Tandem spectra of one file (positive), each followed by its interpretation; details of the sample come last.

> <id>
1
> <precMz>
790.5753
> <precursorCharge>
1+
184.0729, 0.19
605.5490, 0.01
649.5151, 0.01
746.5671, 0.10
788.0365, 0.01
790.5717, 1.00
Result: Level 3: PC O-38:7 | C46H80NO7P | [M+H]+. RT 396 s.
Assigned peaks: 184.0729 C5H15NO4P+; 790.5717 C46H81NO7P+ (precursor)

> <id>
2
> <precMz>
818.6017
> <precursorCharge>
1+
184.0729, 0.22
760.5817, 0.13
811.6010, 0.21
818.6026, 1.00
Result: ether phosphatidylcholine; PC O-40:7; C48H84NO7P; [M+H]+. RT 409 s.
Assigned peaks: 184.0729 C5H15NO4P+; 818.6026 C48H85NO7P+ (precursor)

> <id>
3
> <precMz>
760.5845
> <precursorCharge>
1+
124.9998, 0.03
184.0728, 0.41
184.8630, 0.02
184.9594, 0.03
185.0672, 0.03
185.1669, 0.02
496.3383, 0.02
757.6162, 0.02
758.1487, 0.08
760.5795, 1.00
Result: Level 3: PC 34:1 | C42H82NO8P | [M+H]+. RT 411 s.
Assigned peaks: 124.9998 C2H6O4P+; 184.0728 C5H15NO4P+; 496.3383 C24H51NO7P+; 760.5795 C42H83NO8P+ (precursor)

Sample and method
Sample origin: Homo sapiens
Study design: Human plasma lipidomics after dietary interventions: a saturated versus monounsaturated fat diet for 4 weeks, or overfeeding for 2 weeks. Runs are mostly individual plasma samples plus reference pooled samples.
Material: plasma
Data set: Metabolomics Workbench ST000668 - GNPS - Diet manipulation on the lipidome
